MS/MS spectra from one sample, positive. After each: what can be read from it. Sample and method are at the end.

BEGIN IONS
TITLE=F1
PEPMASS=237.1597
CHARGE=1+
55.0547 1
72.0810 56 C4H10N+
73.0843 2
89.1073 2
107.0487 2
121.0646 12 C8H9O+
122.0680 1
149.0596 42 C9H9O2+
150.0630 5
178.0862 2
192.0653 3
220.1332 100 C13H18NO2+
221.1365 16
237.1595 60 precursor
END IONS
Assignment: C13H21N2O2+; most likely C13H20N2O2 as [M+H]+. No structure assigned. RT = 53 s.
Structure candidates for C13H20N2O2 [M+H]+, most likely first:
N-(4-aminobutyl)-3-(2-hydroxyphenyl)propanamide, NCCCCNC(=O)CCc1ccccc1O 0.10
N-(4-aminobutyl)-3-(4-hydroxyphenyl)propanimidic acid, NCCCCNC(=O)CCc1ccc(O)cc1 0.08
NCCCCNC(=O)CCc1cccc(O)c1 (in silico) 0.03
other 0.79

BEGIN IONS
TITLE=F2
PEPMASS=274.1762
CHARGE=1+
70.0654 5 C4H8N+
72.0810 48 C4H10N+
73.0844 3
84.0809 8 C5H10N+
86.0965 11 C5H12N+
115.0868 3
116.0706 4 C5H10NO2+
118.0862 11 C5H12NO2+
129.1022 100 C6H13N2O+
130.1058 8
140.1064 4 C8H14NO+
157.0431 9
157.0972 26 C7H13N2O2+
233.0590 6
END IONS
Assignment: C12H24N3O4+; most likely C12H23N3O4 as [M+H]+. No structure assigned. RT = 53 s.
Structure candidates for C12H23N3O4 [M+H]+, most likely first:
Gly-Val-Val, CC(C)C(NC(=O)C(NC(=O)CN)C(C)C)C(=O)O 0.45
Val-Gly-Val, CC(C)C(N)C(=O)NCC(=O)NC(C(=O)O)C(C)C 0.05
other 0.50

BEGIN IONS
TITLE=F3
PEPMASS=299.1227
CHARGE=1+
86.0965 15 C5H12N+
87.0441 14 C4H7O2+
116.0706 24 C5H10NO2+
178.0862 34 C10H12NO2+
194.0811 54 C10H12NO3+
204.0659 11 C11H10NO3+
221.0921 39 C11H13N2O3+
222.0762 100 C11H12NO4+
223.0797 12
236.0917 23 C12H14NO4+
239.1024 32 C11H15N2O4+
246.0758 43 C13H12NO4+
264.0862 83 C13H14NO5+
265.0894 15
END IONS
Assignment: Tentative composition C13H19N2O6+. RT = 54 s.
Structure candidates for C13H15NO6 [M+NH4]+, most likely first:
O=C(O)CCc1cc(O)c2n(c1=O)C(C(=O)O)CCC2 0.16
other 0.84

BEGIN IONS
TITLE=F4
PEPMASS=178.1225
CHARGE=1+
58.0656 18 C3H8N+
70.0654 4 C4H8N+
84.0808 4 C5H10N+
91.0542 11 C7H7+
116.0704 2
119.0491 45 C8H7O+
120.0524 4
120.0807 9 C8H10N+
128.9507 3
129.1021 3
135.9450 2
146.9613 2
172.9527 2
178.1225 100 precursor
END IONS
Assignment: Ion formula C11H16NO+; adduct and structure open. RT = 55 s.
Structure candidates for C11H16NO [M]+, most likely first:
trimethyl(phenacyl)azanium, C[N+](C)(C)CC(=O)c1ccccc1 0.42
other 0.58

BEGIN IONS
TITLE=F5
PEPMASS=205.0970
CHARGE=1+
118.0650 8 C8H8N+
130.0650 1 C9H8N+
132.0806 4 C9H10N+
144.0807 12 C10H10N+
145.0840 1
146.0599 77 C9H8NO+
147.0634 8
159.0916 8 C10H11N2+
170.0599 4 C11H8NO+
188.0704 100 C11H10NO2+
189.0738 15
205.0971 1 precursor
END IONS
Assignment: Tryptophan, C11H12N2O2, [M+H]+, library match (level 2). SMILES NC(Cc1c[nH]c2ccccc12)C(=O)O Could also be O=C(O)CNCc1c[nH]c2ccccc12. RT = 55 s

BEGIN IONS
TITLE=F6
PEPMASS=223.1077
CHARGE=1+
58.0656 1 C3H8N+
70.0655 1
120.0807 100 C8H10N+ phenylalanine immonium
121.0841 9
131.0490 2 C9H7O+
149.0598 2 C9H9O2+ (*C(Cc1ccccc1)C(=O)O)
165.0545 1 C9H9O3+
166.0863 58 C9H12NO2+ (*NC(Cc1ccccc1)C(=O)O)
167.0897 6
177.1022 20 C10H13N2O+
178.1056 3
223.1077 3 precursor
END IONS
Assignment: Level 2: Glycyl-L-phenylalanine | C11H14N2O3 | [M+H]+ | NCC(=O)NC(Cc1ccccc1)C(=O)O. RT = 55 s

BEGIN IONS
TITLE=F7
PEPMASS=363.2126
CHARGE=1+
72.0810 10 C4H10N+
84.0809 8 C5H10N+
86.0965 48 C5H12N+
96.0443 15 C5H6NO+
156.0768 9
164.1070 43 C10H14NO+
166.1226 15 C10H16NO+
196.0968 7 C10H14NO3+
200.1279 41 C10H18NO3+
263.1748 8 C15H23N2O2+
309.1800 100 C16H25N2O4+
310.1831 21
327.1911 10 C16H27N2O5+
345.2017 9 C16H29N2O6+
END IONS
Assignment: C16H31N2O7+; most likely C16H30N2O7 as [M+H]+. No structure assigned. RT = 56 s

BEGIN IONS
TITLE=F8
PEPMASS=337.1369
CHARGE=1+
70.0654 50 C4H8N+
72.0810 35 C4H10N+
84.0809 36 C5H10N+
86.0965 36 C5H12N+
116.0706 85 C5H10NO2+
120.0807 52 C8H10N+
136.0757 33 C8H10NO+
146.0600 50 C9H8NO+
159.1129 67 C7H15N2O2+
188.0703 100 C11H10NO2+
229.0970 68 C13H13N2O2+
301.1179 25 C16H17N2O4+
302.1000 42
319.1288 30 C16H19N2O5+
END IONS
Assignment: C16H21N2O6+; most likely C16H20N2O6 as [M+H]+. No structure assigned. RT = 57 s

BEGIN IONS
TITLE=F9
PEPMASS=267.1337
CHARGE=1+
56.0500 9 C3H6N+
58.0656 4 C3H8N+
72.0811 6 C4H10N+
74.0603 100 C3H8NO+
84.0809 5 C5H10N+
86.0965 4 C5H12N+
112.0869 4
120.0808 37 C8H10N+ phenylalanine immonium
166.0863 51 C9H12NO2+ (*NC(Cc1ccccc1)C(=O)O)
167.0916 4
209.1285 3
221.1286 8 C12H17N2O2+
249.1232 5 C13H17N2O3+
267.1337 16 precursor
END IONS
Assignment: [M+H]+ of H-Thr-Phe-OH (C13H18N2O4); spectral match. CC(O)C(N)C(=O)NC(Cc1ccccc1)C(=O)O No standard was run, so an isomer is possible. RT = 59 s

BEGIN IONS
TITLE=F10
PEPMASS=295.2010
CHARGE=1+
70.0655 16 C4H8N+
72.0811 10 C4H10N+
84.0447 8 C4H6NO+
84.0809 19 C5H10N+
86.0965 55 C5H12N+
107.0491 13 C7H7O+
120.0808 23 C8H10N+
129.1023 8 C6H13N2O+
164.0931 38
166.0862 8 C9H12NO2+
206.1176 100 C12H16NO2+
207.1212 13
276.1343 8
295.2004 58 precursor
END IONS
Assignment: Ion formula C16H27N2O3+; adduct and structure open. RT = 60 s.
Structure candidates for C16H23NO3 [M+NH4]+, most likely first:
Phe-C7:0, CCCCCCC(=O)NC(Cc1ccccc1)C(=O)O 0.16
other 0.84

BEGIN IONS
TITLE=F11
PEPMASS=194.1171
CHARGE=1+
58.0656 15 C3H8N+
70.0655 9 C4H8N+
81.0336 3 C5H5O+
84.0809 5 C5H10N+
89.0595 3
107.0490 3 C7H7O+
135.0439 49 C8H7O2+
136.0475 4
145.0284 7
149.0599 4 C9H9O2+
153.0545 3
170.9733 4
177.0545 12
194.1175 100 precursor
END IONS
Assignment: Ion formula C11H16NO2+; adduct and structure open. RT = 60 s.
Structure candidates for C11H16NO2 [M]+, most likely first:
(4-carboxyphenyl)methyl-trimethylazanium, C[N+](C)(C)Cc1ccc(C(=O)O)cc1 0.30
(3-carboxyphenyl)methyl-trimethylazanium, C[N+](C)(C)Cc1cccc(C(=O)O)c1 0.04
other 0.66

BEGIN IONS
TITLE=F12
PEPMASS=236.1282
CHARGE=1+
70.0654 4 C4H8N+
72.0810 4
91.0542 4
119.0729 17 C8H9N+•
120.0809 26 C8H10N+
132.0807 11 C9H10N+
149.0597 4
166.0863 32 C9H12NO2+
172.1120 11 C12H14N+
178.0863 5 C10H12NO2+
190.1226 100 C12H16NO+
191.1265 13
220.1333 7
236.1279 21 precursor
END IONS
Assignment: C13H18NO3+; most likely C13H17NO3 as [M+H]+. No structure assigned. RT = 61 s.
Structure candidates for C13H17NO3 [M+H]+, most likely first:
CC(=O)C(C)NC(Cc1ccccc1)C(=O)O (in silico) 0.19
other 0.81

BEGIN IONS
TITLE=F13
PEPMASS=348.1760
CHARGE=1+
70.0655 33 C4H8N+
72.0811 50 C4H10N+
74.0603 77 C3H8NO+
84.0446 27 C4H6NO+
84.0808 44 C5H10N+
86.0965 92 C5H12N+
116.0706 25 C5H10NO2+
129.0660 43 C5H9N2O2+
132.1018 49 C6H14NO2+
171.0763 88 C7H11N2O3+
189.0871 77 C7H13N2O4+
201.1232 21 C9H17N2O3+
217.0819 100 C8H13N2O5+
247.1290 31 C10H19N2O5+
END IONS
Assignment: C14H26N3O7+; most likely C14H25N3O7 as [M+H]+. No structure assigned. RT = 62 s

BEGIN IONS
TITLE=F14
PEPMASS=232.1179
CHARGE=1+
72.0810 38 C4H10N+
74.0603 28 C3H8NO+
84.0808 13 C5H10N+
84.9598 10
86.0965 100 C5H12N+
87.0998 11
116.0707 13 C5H10NO2+
117.0741 11
118.0753 13
132.1020 15 C6H14NO2+
150.0914 15 C9H12NO+
168.1017 9 C9H14NO2+
186.1124 54 C9H16NO3+
232.1177 22 precursor
END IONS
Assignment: C10H18NO5+; most likely C10H17NO5 as [M+H]+. No structure assigned. RT = 62 s

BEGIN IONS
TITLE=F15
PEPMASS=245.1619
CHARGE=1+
70.0654 4
72.0811 7 C4H10N+
84.0809 6 C5H10N+
86.0965 20 C5H12N+
114.0662 100 C4H8N3O+
115.0505 3
115.0697 4
129.1021 4
132.1017 6 C6H14NO2+
182.0634 10
199.1074 4
210.0582 6
228.0690 16
245.1609 17 precursor
END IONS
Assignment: C10H21N4O3+; most likely C10H20N4O3 as [M+H]+. No structure assigned. RT = 62 s.
Structure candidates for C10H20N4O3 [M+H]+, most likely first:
CCC(C)C(NC(=O)CN(C)C(=N)N)C(=O)O 0.16
CC(C)CC(NC(=O)CN(C)C(=N)N)C(=O)O 0.11
other 0.73

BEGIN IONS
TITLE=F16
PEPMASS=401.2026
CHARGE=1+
70.0655 29 C4H8N+
72.0811 100 C4H10N+
84.0445 6 C4H6NO+
84.0809 14 C5H10N+
86.0966 19 C5H12N+
110.0711 6 C5H8N3+
116.0706 95 C5H10NO2+
129.1021 13 C6H13N2O+
141.0660 6 C6H9N2O2+
169.0607 21 C7H9N2O3+
187.0714 45 C7H11N2O4+
240.1340 14 C11H18N3O3+
268.1295 5 C12H18N3O4+
286.1392 15 C12H20N3O5+
END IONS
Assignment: C17H29N4O7+; most likely C17H28N4O7 as [M+H]+. No structure assigned. RT = 62 s.
Structure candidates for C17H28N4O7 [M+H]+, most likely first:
CC(C)C(NC(=O)CNC(=O)C(N)CCC(=O)O)C(=O)N1CCCC1C(=O)O (in silico) 0.16
other 0.84

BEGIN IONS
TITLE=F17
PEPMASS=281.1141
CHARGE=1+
84.0809 14
86.0965 10
88.0393 28 C3H6NO2+
120.0807 100 C8H10N+ phenylalanine immonium
121.0839 10
136.0617 16
162.0410 12
166.0863 79 C9H12NO2+ (*NC(Cc1ccccc1)C(=O)O)
167.0901 8
175.0866 19 C10H11N2O+
200.0705 25 C12H10NO2+
221.0922 12 C11H13N2O3+ (*C(N)C(=O)NC(Cc1ccccc1)C(=O)O)
235.1078 22 C12H15N2O3+
246.0759 13 C13H12NO4+
END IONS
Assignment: Asp-Phe, C13H16N2O5, [M+H]+, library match (level 2). SMILES NC(CC(=O)O)C(=O)NC(Cc1ccccc1)C(=O)O Regioisomers cannot be ruled out by MS2. RT = 63 s

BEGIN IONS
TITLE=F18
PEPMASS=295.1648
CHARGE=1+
70.0655 9 C4H8N+
72.0810 10 C4H10N+
84.0445 21 C4H6NO+
84.0809 13 C5H10N+
86.0965 100 C5H12N+
107.0492 6 C7H7O+
120.0808 56 C8H10N+
164.0932 10
166.0863 38 C9H12NO2+
182.0812 7 C9H12NO3+
182.1287 7
206.1176 49 C12H16NO2+
231.1128 25 C13H15N2O2+
277.1179 13
END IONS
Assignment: Ion formula C15H23N2O4+; adduct and structure open. May be an in-source fragment. RT = 63 s

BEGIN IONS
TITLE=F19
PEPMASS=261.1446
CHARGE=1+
84.0445 33 C4H6NO+
84.0809 6
86.0965 100 C5H12N+
87.0997 6
130.0499 15 C5H8NO3+
130.0863 8
132.1019 70 C6H14NO2+
133.1055 5
144.0808 8
159.0918 9
198.1123 14 C10H16NO3+
244.1177 14 C11H18NO5+
245.0922 10
261.1441 13 precursor
END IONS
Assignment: Tentative: gamma-Glutamylleucine (C11H20N2O5, [M+H]+), CC(C)CC(NC(=O)CCC(N)C(=O)O)C(=O)O, or a close isomer. RT = 66 s

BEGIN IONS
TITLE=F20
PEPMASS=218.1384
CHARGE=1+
69.0338 20 C4H5O+
70.0654 15 C4H8N+
72.0810 51 C4H10N+
74.0603 17 C3H8NO+
86.0965 100 C5H12N+
88.0758 58 C4H10NO+
99.0441 25 C5H7O2+
132.1019 16 C6H14NO2+
154.1226 76 C9H16NO+
172.1331 73 C9H18NO2+
194.9435 15
200.1283 25 C10H18NO3+
214.0020 17
218.1391 16 precursor
END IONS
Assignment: Ion formula C10H20NO4+; adduct and structure open. RT = 67 s

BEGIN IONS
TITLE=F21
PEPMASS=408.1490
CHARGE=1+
70.0654 45 C4H8N+
72.0810 60 C4H10N+
84.0445 17 C4H6NO+
84.0809 28 C5H10N+
86.0965 35 C5H12N+
116.0704 19 C5H10NO2+
120.0806 23 C8H10N+
129.1021 18
151.0388 38 C8H7O3+
178.0493 20 C9H8NO3+
179.0339 100 C9H7O4+
196.0603 25 C9H10NO4+
238.0709 21
358.1134 18 C15H20NO9+
END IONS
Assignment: C16H26NO11+; most likely C16H25NO11 as [M+H]+. No structure assigned. Likely class: Organooxygen compounds. RT = 69 s.
Structure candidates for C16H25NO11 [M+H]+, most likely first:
COC1(C(=O)O)CC(O)C(NC(C)=O)C(C(OC(C)=O)C(O)COC(C)=O)O1 (in silico) 0.06
COC1(C(=O)O)CC(OC(C)=O)C(NC(C)=O)C(C(O)C(O)COC(C)=O)O1 0.03
COC(COC(C)=O)C(OC(C)=O)C1OC(O)(C(=O)O)CC(O)C1NC(C)=O (in silico) 0.03
other 0.88

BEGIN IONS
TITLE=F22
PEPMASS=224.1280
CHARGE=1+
58.0656 14 C3H8N+
79.0545 12 C6H7+
84.0809 17 C5H10N+
86.0965 10 C5H12N+
93.0699 33 C7H9+
120.0808 20 C8H10N+
121.0647 22 C8H9O+
134.0962 26 C9H12N+
136.0756 39 C8H10NO+
161.1074 32
165.0546 56 C9H9O3+
166.0859 11 C9H12NO2+
178.0865 9 C10H12NO2+
224.1280 100 precursor
END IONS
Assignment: Ion formula C12H18NO3+; adduct and structure open. RT = 73 s

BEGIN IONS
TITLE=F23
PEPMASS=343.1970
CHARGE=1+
70.0654 92 C4H8N+
72.0810 53 C4H10N+
84.0444 13 C4H6NO+
84.0808 41 C5H10N+
86.0965 100 C5H12N+
110.0712 28 C5H8N3+
116.0706 64 C5H10NO2+
129.1021 33 C6H13N2O+
155.1177 20 C8H15N2O+
156.0768 27 C6H10N3O2+
178.0720 16 C6H12NO5+
183.1126 17 C9H15N2O2+
200.1400 73 C9H18N3O2+
228.1338 17 C10H18N3O3+
END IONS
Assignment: C15H27N4O5+; most likely C15H26N4O5 as [M+H]+. No structure assigned. RT = 74 s.
Structure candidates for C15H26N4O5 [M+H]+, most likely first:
Asn-Ile-Pro, CCC(C)C(NC(=O)C(N)CC(N)=O)C(=O)N1CCCC1C(=O)O 0.11
Asn-Leu-Pro, CC(C)CC(NC(=O)C(N)CC(N)=O)C(=O)N1CCCC1C(=O)O 0.06
other 0.83

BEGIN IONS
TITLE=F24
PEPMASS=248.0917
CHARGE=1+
70.0653 9 C4H8N+
72.0811 9
84.0809 14 C5H10N+
86.0964 13
119.0492 8 C8H7O+
120.0810 5 C8H10N+
123.0441 19 C7H7O2+
124.0869 6
147.0439 10 C9H7O2+
165.0546 19 C9H9O3+
202.0861 100 C12H12NO2+
203.0900 14
232.0597 5 C12H10NO4+
232.0957 7
END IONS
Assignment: C13H14NO4+; most likely C13H13NO4 as [M+H]+. No structure assigned. RT = 76 s.
Structure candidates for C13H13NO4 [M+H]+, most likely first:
2-(but-2-ynoylamino)-3-(4-hydroxyphenyl)propanoic acid, CC#CC(=O)NC(Cc1ccc(O)cc1)C(=O)O 0.40
other 0.60

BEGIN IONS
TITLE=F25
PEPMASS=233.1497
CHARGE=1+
56.0500 11 C3H6N+
56.9653 6
70.0655 12 C4H8N+
72.0811 14 C4H10N+
74.0603 100 C3H8NO+
81.0701 8 C6H9+
84.0443 7 C4H6NO+
84.0810 10 C5H10N+
84.9597 12
86.0965 42 C5H12N+
90.0551 10 C3H8NO2+
132.1019 33 C6H14NO2+
187.1440 24 C9H19N2O2+
233.1495 10 precursor
END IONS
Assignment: Ion formula C10H21N2O4+; adduct and structure open. Likely class: Carboxylic acids and derivatives. RT = 78 s

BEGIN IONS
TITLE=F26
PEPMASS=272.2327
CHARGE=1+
69.0702 2
70.0654 14 C4H8N+
72.0448 2
72.0810 20 C4H10N+
84.0445 3
84.0809 14 C5H10N+
86.0965 15 C5H12N+
100.0757 100 C5H10NO+
101.0790 4
116.0707 9 C5H10NO2+
129.1021 13 C6H13N2O+
156.1382 16 C9H18NO+
255.2062 6 C14H27N2O2+
272.2328 80 precursor
END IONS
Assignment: C14H30N3O2+; most likely C14H29N3O2 as [M+H]+. No structure assigned. RT = 78 s

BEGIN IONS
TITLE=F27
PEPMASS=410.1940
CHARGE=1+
70.0654 15 C4H8N+
72.0811 100 C4H10N+
84.0443 11 C4H6NO+
84.0809 14 C5H10N+
86.0965 18 C5H12N+
102.0551 19 C4H8NO2+
116.0702 8 C5H10NO2+
120.0806 14 C8H10N+
136.0756 17 C8H10NO+
166.0866 10 C9H12NO2+
182.0808 12 C9H12NO3+
201.1232 55 C9H17N2O3+
229.1181 37 C10H17N2O4+
293.1121 12
END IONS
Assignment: Level 3: related to the [M+H]+ ion of Glu-Val-Phe, CC(C)C(NC(=O)C(N)CCC(=O)O)C(=O)NC(Cc1ccccc1)C(=O)O, with +O (+15.9949 Da). That gives C19H27N3O7 ([M+H]+). Treat the relationship as a lead only. RT = 79 s

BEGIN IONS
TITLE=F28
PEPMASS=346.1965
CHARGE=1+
70.0655 15 C4H8N+
72.0811 100 C4H10N+
84.0809 9 C5H10N+
86.0965 99 C5H12N+
116.0704 8 C5H10NO2+
126.0913 7 C7H12NO+
129.1021 6 C6H13N2O+
169.1337 6 C9H17N2O+
199.1803 36 C11H23N2O+
201.1234 5 C9H17N2O3+
217.1548 13 C10H21N2O3+
227.1752 11 C12H23N2O2+
229.1181 17 C10H17N2O4+
304.1287 6
END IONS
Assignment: C15H28N3O6+; most likely C15H27N3O6 as [M+H]+. No structure assigned. RT = 79 s

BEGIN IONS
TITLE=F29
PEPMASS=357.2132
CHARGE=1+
70.0655 53 C4H8N+
72.0810 29 C4H10N+
84.0445 21 C4H6NO+
84.0809 42 C5H10N+
86.0965 62 C5H12N+
116.0706 100 C5H10NO2+
129.0659 32 C5H9N2O2+
129.1022 26 C6H13N2O+
169.1334 17 C9H17N2O+
196.1441 46 C10H18N3O+
197.1289 46 C10H17N2O2+
214.1550 54 C10H20N3O2+
224.1393 24 C11H18N3O2+
242.1505 20 C11H20N3O3+
END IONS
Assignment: C16H29N4O5+; most likely C16H28N4O5 as [M+H]+. No structure assigned. Likely class: Carboxylic acids and derivatives. RT = 80 s.
Structure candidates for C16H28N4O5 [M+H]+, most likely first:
Gln-Ile-Pro, CCC(C)C(NC(=O)C(N)CCC(N)=O)C(=O)N1CCCC1C(=O)O 0.14
Gln-Leu-Pro, CC(C)CC(NC(=O)C(N)CCC(N)=O)C(=O)N1CCCC1C(=O)O 0.08
other 0.78

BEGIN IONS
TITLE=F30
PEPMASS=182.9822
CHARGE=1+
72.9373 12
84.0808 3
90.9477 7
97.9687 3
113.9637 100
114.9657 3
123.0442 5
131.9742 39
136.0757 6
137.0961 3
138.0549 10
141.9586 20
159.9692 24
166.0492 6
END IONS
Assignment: No confident match or formula. RT = 81 s

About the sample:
Source: Mus musculus
Acquired on: Q Exactive
Study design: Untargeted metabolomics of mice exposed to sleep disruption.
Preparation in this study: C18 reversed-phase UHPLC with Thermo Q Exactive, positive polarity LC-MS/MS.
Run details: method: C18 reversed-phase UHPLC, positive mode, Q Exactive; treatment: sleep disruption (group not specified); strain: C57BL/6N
Study: ONR MouseStudy
Repository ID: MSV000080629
